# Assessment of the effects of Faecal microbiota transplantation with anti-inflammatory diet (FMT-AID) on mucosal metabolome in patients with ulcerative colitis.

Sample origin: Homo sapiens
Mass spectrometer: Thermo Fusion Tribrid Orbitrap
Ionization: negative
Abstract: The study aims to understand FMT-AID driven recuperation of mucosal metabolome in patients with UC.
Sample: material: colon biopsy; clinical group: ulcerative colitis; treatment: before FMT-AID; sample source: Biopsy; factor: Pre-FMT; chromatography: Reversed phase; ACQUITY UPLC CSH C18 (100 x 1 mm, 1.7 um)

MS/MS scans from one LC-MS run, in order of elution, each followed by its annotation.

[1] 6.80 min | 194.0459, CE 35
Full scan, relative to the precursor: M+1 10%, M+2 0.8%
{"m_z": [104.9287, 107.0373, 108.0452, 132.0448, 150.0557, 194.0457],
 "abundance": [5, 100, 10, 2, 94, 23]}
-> The ion is C9H8NO4-. Class: Benzene and substituted derivatives. (p = 1.00).
Peak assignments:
- 194.0457 C9H8NO4- (precursor)
- 150.0557 C8H8NO2-
- 108.0452 C6H6NO-
- 107.0373 C6H5NO-•

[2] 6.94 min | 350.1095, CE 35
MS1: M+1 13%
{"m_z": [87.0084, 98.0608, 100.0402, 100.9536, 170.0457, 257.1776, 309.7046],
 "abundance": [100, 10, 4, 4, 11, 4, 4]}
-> Ion C13H20NO10-, likely [M-H]- of C13H21NO10; structure open. Class: Organooxygen compounds. (p = 0.95).
Peak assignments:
- 170.0457 C7H8NO4-
- 98.0608 C5H8NO-
- 87.0084 C3H3O3-
Chance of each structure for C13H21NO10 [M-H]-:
- N-Acetyl-9-O-acetylneuraminic acid, CC(=O)NC1C(O)CC(O)(C(=O)O)OC1C(O)C(O)COC(C)=O 0.47
- 7-O-Acetyl-N-acetylneuraminic acid, CC(=O)NC1C(O)CC(O)(C(=O)O)OC1C(OC(C)=O)C(O)CO 0.10
- CC(=O)NC(C(O)CC(=O)C(=O)O)C(O)C(O)C(O)COC(C)=O 0.05
- CC(=O)NC1C(O)CC(O)(C(=O)O)OC1C(O)C(CO)OC(C)=O 0.04
- CC(=O)NC1C(OC(C)=O)CC(O)(C(=O)O)OC1C(O)C(O)CO 0.03
- none of these 0.31

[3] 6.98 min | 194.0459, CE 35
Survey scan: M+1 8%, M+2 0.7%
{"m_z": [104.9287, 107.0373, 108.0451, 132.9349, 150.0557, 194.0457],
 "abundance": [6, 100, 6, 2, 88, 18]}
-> The ion is C9H8NO4-. Class: Benzene and substituted derivatives. (p = 1.00).
Peak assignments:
- 194.0457 C9H8NO4- (precursor)
- 150.0557 C8H8NO2-
- 108.0451 C6H6NO-
- 107.0373 C6H5NO-•

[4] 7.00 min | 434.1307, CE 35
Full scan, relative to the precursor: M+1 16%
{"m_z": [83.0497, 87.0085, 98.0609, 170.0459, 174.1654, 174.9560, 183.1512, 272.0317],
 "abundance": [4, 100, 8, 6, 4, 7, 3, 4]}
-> Ion formula probably C17H24NO12-. (p = 0.72).
Peak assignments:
- 170.0459 C7H8NO4-
- 98.0609 C5H8NO-
- 87.0085 C3H3O3-
Chance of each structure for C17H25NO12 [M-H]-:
- CC(=O)NC1C(O)CC(O)(C(=O)O)OC1C(OC(C)=O)C(COC(C)=O)OC(C)=O 0.33
- none of these 0.67

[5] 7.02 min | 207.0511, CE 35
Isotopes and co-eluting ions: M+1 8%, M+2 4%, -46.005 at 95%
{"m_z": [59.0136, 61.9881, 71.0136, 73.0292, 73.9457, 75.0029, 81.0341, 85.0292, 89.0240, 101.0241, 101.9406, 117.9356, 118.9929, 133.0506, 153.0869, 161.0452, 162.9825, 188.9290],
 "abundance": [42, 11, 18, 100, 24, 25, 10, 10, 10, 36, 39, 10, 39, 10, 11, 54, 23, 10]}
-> The ion is C7H11O7-. (p = 0.99).
Peak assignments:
- 161.0452 C6H9O5-
- 133.0506 C5H9O4-
- 101.0241 C4H5O3-
- 89.0240 C3H5O3-
- 85.0292 C4H5O2-
- 81.0341 C5H5O-
- 73.0292 C3H5O2-
- 71.0136 C3H3O2-
- 59.0136 C2H3O2-

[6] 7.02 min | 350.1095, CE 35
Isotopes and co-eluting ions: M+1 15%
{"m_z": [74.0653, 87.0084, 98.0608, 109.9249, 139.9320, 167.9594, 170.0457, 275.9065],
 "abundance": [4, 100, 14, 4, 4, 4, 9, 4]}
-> Ion C13H20NO10-, likely [M-H]- of C13H21NO10; structure open. Class: Organooxygen compounds. (p = 0.94).
Peak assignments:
- 170.0457 C7H8NO4-
- 98.0608 C5H8NO-
- 87.0084 C3H3O3-
Chance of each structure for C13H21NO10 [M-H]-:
- N-Acetyl-9-O-acetylneuraminic acid, CC(=O)NC1C(O)CC(O)(C(=O)O)OC1C(O)C(O)COC(C)=O 0.49
- 7-O-Acetyl-N-acetylneuraminic acid, CC(=O)NC1C(O)CC(O)(C(=O)O)OC1C(OC(C)=O)C(O)CO 0.11
- CC(=O)NC1C(OC(C)=O)CC(O)(C(=O)O)OC1C(O)C(O)CO 0.06
- CC(=O)NC1C(O)CC(O)(C(=O)O)OC1C(O)C(CO)OC(C)=O 0.04
- none of these 0.30

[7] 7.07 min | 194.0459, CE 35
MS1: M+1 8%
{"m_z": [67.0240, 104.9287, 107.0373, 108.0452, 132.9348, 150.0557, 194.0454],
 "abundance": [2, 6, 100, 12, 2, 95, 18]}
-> The ion is C9H8NO4-. Class: Benzene and substituted derivatives. (p = 1.00).
Peak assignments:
- 194.0454 C9H8NO4- (precursor)
- 150.0557 C8H8NO2-
- 108.0452 C6H6NO-
- 107.0373 C6H5NO-•

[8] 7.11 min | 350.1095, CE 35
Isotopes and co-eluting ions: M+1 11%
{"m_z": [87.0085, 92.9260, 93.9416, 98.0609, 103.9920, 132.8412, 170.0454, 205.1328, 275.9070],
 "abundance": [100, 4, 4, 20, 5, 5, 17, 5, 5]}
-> Ion C13H20NO10-, likely [M-H]- of C13H21NO10; structure open. Class: Organooxygen compounds. (p = 0.92).
Peak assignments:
- 170.0454 C7H8NO4-
- 98.0609 C5H8NO-
- 87.0085 C3H3O3-
Chance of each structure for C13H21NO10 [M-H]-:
- N-Acetyl-9-O-acetylneuraminic acid, CC(=O)NC1C(O)CC(O)(C(=O)O)OC1C(O)C(O)COC(C)=O 0.49
- 7-O-Acetyl-N-acetylneuraminic acid, CC(=O)NC1C(O)CC(O)(C(=O)O)OC1C(OC(C)=O)C(O)CO 0.14
- CC(=O)NC1C(O)CC(O)(C(=O)O)OC1C(O)C(CO)OC(C)=O 0.05
- CC(=O)NC1C(OC(C)=O)CC(O)(C(=O)O)OC1C(O)C(O)CO 0.04
- none of these 0.28

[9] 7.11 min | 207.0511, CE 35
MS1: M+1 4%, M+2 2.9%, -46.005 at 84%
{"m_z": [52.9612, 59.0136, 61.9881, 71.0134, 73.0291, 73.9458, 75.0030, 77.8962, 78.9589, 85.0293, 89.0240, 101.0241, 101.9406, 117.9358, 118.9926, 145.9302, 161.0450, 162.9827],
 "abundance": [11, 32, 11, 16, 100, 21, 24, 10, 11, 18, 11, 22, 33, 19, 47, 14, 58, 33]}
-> The ion is C7H11O7-. (p = 0.99).
Peak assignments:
- 161.0450 C6H9O5-
- 101.0241 C4H5O3-
- 89.0240 C3H5O3-
- 85.0293 C4H5O2-
- 73.0291 C3H5O2-
- 71.0134 C3H3O2-
- 59.0136 C2H3O2-

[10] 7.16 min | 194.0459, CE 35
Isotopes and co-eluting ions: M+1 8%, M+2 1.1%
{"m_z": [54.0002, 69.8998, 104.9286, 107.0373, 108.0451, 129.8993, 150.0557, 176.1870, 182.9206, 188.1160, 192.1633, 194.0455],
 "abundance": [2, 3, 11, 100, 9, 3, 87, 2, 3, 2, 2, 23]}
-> The ion is C9H8NO4-. Class: Benzene and substituted derivatives. (p = 1.00).
Peak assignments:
- 194.0455 C9H8NO4- (precursor)
- 150.0557 C8H8NO2-
- 108.0451 C6H6NO-
- 107.0373 C6H5NO-•

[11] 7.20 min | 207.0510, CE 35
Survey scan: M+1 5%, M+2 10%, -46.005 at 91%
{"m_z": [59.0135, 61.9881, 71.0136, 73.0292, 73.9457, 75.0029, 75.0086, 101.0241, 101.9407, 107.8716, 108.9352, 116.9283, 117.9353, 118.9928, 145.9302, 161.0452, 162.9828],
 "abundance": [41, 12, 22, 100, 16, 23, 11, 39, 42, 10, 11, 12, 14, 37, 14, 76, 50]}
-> The ion is C7H11O7-. (p = 0.99).
Peak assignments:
- 161.0452 C6H9O5-
- 101.0241 C4H5O3-
- 75.0086 C2H3O3-
- 73.0292 C3H5O2-
- 71.0136 C3H3O2-
- 59.0135 C2H3O2-

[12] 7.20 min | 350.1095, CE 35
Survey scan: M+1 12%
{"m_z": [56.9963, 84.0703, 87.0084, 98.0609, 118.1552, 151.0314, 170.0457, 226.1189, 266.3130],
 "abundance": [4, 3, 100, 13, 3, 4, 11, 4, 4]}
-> Ion C13H20NO10-, likely [M-H]- of C13H21NO10; structure open. Class: Organooxygen compounds. (p = 0.94).
Peak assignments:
- 170.0457 C7H8NO4-
- 98.0609 C5H8NO-
- 87.0084 C3H3O3-
Chance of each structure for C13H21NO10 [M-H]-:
- N-Acetyl-9-O-acetylneuraminic acid, CC(=O)NC1C(O)CC(O)(C(=O)O)OC1C(O)C(O)COC(C)=O 0.47
- 7-O-Acetyl-N-acetylneuraminic acid, CC(=O)NC1C(O)CC(O)(C(=O)O)OC1C(OC(C)=O)C(O)CO 0.10
- CC(=O)NC(C(O)CC(=O)C(=O)O)C(O)C(O)C(O)COC(C)=O 0.05
- CC(=O)NC1C(O)CC(O)(C(=O)O)OC1C(O)C(CO)OC(C)=O 0.04
- CC(=O)NC1C(OC(C)=O)CC(O)(C(=O)O)OC1C(O)C(O)CO 0.03
- none of these 0.31

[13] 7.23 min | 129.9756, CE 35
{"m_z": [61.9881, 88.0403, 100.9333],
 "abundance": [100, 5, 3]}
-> Unassigned.

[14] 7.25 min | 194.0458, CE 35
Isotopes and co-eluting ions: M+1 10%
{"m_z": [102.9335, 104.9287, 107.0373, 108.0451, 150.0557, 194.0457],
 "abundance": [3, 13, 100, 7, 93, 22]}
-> The ion is C9H8NO4-. Class: Benzene and substituted derivatives. (p = 1.00).
Peak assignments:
- 194.0457 C9H8NO4- (precursor)
- 150.0557 C8H8NO2-
- 108.0451 C6H6NO-
- 107.0373 C6H5NO-•

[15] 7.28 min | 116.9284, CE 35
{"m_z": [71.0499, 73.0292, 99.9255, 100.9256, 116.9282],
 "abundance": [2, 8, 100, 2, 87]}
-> Not annotated.

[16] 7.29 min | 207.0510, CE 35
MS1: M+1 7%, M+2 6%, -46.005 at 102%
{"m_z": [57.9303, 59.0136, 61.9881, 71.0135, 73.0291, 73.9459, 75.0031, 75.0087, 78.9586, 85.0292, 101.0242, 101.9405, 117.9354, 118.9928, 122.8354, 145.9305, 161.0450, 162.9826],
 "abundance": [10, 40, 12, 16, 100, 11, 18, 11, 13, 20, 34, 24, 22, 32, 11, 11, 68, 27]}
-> The ion is C7H11O7-. Class: Organooxygen compounds. (p = 1.00).
Peak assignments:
- 161.0450 C6H9O5-
- 101.0242 C4H5O3-
- 85.0292 C4H5O2-
- 75.0087 C2H3O3-
- 73.0291 C3H5O2-
- 71.0135 C3H3O2-
- 59.0136 C2H3O2-

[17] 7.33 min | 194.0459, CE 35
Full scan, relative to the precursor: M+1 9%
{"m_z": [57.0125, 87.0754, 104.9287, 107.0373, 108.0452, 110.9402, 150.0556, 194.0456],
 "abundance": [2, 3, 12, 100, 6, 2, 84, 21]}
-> The ion is C9H8NO4-. Class: Benzene and substituted derivatives. (p = 1.00).
Peak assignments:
- 194.0456 C9H8NO4- (precursor)
- 150.0556 C8H8NO2-
- 108.0452 C6H6NO-
- 107.0373 C6H5NO-•

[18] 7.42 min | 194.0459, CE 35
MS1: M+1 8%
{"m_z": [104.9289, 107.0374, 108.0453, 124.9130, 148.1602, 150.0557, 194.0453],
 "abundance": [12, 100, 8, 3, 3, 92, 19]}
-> The ion is C9H8NO4-. Class: Benzene and substituted derivatives. (p = 1.00).
Peak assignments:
- 194.0453 C9H8NO4- (precursor)
- 150.0557 C8H8NO2-
- 108.0453 C6H6NO-
- 107.0374 C6H5NO-•

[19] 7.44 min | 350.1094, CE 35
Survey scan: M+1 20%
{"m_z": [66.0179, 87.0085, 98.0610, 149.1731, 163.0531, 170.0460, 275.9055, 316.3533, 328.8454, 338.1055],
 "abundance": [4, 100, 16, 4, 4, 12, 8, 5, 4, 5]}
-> Ion C13H20NO10-, likely [M-H]- of C13H21NO10; structure open. Class: Organooxygen compounds. (p = 0.92).
Peak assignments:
- 170.0460 C7H8NO4-
- 98.0610 C5H8NO-
- 87.0085 C3H3O3-
Chance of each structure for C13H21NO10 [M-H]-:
- N-Acetyl-9-O-acetylneuraminic acid, CC(=O)NC1C(O)CC(O)(C(=O)O)OC1C(O)C(O)COC(C)=O 0.49
- 7-O-Acetyl-N-acetylneuraminic acid, CC(=O)NC1C(O)CC(O)(C(=O)O)OC1C(OC(C)=O)C(O)CO 0.14
- CC(=O)NC1C(O)CC(O)(C(=O)O)OC1C(O)C(CO)OC(C)=O 0.05
- CC(=O)NC1C(OC(C)=O)CC(O)(C(=O)O)OC1C(O)C(O)CO 0.04
- none of these 0.28

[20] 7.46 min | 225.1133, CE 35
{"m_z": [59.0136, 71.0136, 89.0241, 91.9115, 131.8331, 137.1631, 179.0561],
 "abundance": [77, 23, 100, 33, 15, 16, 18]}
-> The ion is C12H17O4-. (p = 0.99).
Peak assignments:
- 89.0241 C3H5O3-
- 71.0136 C3H3O2-
- 59.0136 C2H3O2-

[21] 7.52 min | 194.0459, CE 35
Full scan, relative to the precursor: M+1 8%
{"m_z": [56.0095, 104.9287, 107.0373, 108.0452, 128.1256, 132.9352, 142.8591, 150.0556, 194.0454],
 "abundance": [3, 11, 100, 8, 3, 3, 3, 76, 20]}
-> The ion is C9H8NO4-. Class: Benzene and substituted derivatives. (p = 1.00).
Peak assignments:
- 194.0454 C9H8NO4- (precursor)
- 150.0556 C8H8NO2-
- 108.0452 C6H6NO-
- 107.0373 C6H5NO-•

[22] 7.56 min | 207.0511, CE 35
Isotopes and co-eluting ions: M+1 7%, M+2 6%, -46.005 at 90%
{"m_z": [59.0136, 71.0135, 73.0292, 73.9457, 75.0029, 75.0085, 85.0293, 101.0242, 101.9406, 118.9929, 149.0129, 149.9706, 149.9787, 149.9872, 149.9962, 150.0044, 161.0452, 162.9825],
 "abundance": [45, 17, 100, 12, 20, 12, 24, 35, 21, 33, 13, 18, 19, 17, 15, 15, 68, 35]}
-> The ion is C7H11O7-. Class: Organooxygen compounds. (p = 1.00).
Peak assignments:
- 161.0452 C6H9O5-
- 101.0242 C4H5O3-
- 85.0293 C4H5O2-
- 75.0085 C2H3O3-
- 73.0292 C3H5O2-
- 71.0135 C3H3O2-
- 59.0136 C2H3O2-

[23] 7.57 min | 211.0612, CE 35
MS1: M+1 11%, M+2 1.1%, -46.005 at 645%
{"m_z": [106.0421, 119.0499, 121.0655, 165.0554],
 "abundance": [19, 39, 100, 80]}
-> The ion is C10H11O5-. Class: Phenylpropanoic acids. (p = 1.00).
Peak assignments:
- 165.0554 C9H9O3-
- 121.0655 C8H9O-
- 119.0499 C8H7O-
- 106.0421 C7H6O-•

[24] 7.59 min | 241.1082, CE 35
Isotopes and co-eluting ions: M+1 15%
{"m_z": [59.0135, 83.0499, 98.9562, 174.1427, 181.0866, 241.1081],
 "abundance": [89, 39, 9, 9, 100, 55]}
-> The ion is C12H17O5-. (p = 0.99).
Peak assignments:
- 241.1081 C12H17O5- (precursor)
- 181.0866 C10H13O3-
- 83.0499 C5H7O-
- 59.0135 C2H3O2-

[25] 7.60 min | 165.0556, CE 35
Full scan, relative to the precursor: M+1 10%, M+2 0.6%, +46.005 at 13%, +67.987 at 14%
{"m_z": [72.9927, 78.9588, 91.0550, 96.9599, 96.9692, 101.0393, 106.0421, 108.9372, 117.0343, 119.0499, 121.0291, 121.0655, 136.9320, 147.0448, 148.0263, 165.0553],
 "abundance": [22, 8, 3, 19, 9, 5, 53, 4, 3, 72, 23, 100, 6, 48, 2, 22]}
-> The ion is C9H9O3-. (p = 1.00).
Peak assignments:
- 165.0553 C9H9O3- (precursor)
- 147.0448 C9H7O2-
- 121.0655 C8H9O-
- 121.0291 C7H5O2-
- 119.0499 C8H7O-
- 106.0421 C7H6O-•
- 101.0393 C8H5-
- 72.9927 C2HO3-

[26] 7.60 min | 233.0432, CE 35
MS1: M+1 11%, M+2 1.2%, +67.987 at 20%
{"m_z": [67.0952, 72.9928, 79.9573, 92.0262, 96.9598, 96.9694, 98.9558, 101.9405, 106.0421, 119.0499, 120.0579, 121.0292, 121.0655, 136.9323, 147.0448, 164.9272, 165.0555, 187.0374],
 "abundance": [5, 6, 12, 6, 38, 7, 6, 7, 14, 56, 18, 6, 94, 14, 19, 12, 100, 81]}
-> The ion is C10H10NaO5-. Another ion of the same compound would help confirm this. (p = 0.98).
Peak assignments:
- 187.0374 C9H8NaO3-
- 165.0555 C9H9O3-
- 147.0448 C9H7O2-
- 121.0655 C8H9O-
- 121.0292 C7H5O2-
- 120.0579 C8H8O-•
- 119.0499 C8H7O-
- 106.0421 C7H6O-•
- 72.9928 C2HO3-

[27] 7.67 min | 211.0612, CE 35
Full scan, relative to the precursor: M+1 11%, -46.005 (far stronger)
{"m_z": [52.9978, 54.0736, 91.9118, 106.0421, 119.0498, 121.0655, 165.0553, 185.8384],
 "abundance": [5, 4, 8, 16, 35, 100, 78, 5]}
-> The ion is C10H11O5-. Class: Phenylpropanoic acids. (p = 1.00).
Peak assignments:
- 165.0553 C9H9O3-
- 121.0655 C8H9O-
- 119.0498 C8H7O-
- 106.0421 C7H6O-•

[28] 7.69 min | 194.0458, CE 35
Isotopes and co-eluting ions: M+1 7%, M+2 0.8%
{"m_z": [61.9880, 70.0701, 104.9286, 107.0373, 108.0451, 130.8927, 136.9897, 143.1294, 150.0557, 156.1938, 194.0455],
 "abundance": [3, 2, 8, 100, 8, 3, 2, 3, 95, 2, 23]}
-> The ion is C9H8NO4-. Class: Benzene and substituted derivatives. (p = 1.00).
Peak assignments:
- 194.0455 C9H8NO4- (precursor)
- 150.0557 C8H8NO2-
- 108.0451 C6H6NO-
- 107.0373 C6H5NO-•

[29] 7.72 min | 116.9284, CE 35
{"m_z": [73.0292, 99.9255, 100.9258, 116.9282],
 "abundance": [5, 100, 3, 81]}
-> Unknown.
